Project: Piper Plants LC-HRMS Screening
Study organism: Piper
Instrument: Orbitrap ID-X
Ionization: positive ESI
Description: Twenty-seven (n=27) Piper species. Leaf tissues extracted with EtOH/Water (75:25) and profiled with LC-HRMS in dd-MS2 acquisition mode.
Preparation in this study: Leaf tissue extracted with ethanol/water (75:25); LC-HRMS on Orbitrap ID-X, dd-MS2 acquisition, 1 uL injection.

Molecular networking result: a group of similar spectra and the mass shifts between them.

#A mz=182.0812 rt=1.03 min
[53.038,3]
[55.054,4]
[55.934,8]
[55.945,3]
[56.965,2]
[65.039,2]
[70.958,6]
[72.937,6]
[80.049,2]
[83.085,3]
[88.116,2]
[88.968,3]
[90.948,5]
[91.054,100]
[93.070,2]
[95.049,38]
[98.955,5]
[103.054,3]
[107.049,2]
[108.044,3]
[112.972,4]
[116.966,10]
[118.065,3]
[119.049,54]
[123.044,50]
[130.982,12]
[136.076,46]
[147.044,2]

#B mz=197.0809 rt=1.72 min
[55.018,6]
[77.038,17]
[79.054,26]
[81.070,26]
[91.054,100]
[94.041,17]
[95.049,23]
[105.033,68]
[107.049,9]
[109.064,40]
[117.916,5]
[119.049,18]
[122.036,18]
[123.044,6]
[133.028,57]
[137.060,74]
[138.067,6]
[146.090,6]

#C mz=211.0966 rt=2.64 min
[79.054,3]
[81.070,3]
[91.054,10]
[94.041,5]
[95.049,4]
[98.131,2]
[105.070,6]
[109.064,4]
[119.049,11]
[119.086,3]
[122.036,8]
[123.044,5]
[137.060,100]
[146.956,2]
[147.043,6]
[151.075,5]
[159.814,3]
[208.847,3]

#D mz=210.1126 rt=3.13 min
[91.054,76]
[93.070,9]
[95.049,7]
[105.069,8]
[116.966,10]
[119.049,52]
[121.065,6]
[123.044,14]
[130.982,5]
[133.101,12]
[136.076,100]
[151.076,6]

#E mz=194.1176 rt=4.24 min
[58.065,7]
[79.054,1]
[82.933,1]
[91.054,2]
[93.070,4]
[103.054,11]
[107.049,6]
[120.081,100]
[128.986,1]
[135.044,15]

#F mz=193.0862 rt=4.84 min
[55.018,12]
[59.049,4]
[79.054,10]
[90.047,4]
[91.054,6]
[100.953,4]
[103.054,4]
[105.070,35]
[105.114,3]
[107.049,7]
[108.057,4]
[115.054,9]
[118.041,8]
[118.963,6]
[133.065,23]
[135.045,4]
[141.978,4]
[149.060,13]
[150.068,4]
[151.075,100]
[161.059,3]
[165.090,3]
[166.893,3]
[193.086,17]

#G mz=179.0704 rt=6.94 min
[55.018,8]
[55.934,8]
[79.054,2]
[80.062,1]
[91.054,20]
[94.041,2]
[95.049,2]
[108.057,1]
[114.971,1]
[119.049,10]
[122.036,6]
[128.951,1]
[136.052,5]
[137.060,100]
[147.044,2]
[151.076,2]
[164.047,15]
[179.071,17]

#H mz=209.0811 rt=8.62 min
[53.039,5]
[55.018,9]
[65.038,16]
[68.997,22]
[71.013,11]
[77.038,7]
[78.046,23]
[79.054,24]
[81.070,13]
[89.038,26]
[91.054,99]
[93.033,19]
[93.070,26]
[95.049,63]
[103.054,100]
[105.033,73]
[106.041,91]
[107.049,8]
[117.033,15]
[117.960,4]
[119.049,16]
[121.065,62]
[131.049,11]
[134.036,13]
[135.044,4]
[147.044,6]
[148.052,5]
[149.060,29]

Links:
D - A: 28.031 (+C2H4)
C - D: 0.984 (+O -HN)
D - E: 15.995 (+O)
C - G: 32.026 (+CH4O)
C - B: 14.016 (+CH2)
F - G: 14.016 (+CH2)
H - B: 12.000 (+C)

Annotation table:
D: Tyrosine ethyl ester, CCOC(=O)C(N)Cc1ccc(O)cc1; C11H15NO3, [M+H]+. No standard was run. Class: Carboxylic acids and derivatives.
A: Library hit: Tyrosine; C9H11NO3; [M+H]+; NC(Cc1ccc(O)cc1)C(=O)O. (Organic acids and derivatives > Carboxylic acids and derivatives)
C: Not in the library, but it fragments like ethyl 2-(2-acetyl-3,5-dihydroxyphenyl)acetate (CCOC(=O)Cc1cc(O)cc(O)c1C(C)=O) offset by -27.9949 = -CO. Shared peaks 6, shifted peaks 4. Ion C11H15O4+, neutral C11H14O4. The link is tentative.
E: Ion formula C11H16NO2+; adduct and structure open.
G: Ion formula C10H11O3+; adduct and structure open.
B: C10H13O4+; most likely C10H12O4 as [M+H]+. No structure assigned.
F: Ion formula C11H13O3+; adduct and structure open.
H: Ion formula C11H13O4+; adduct and structure open.
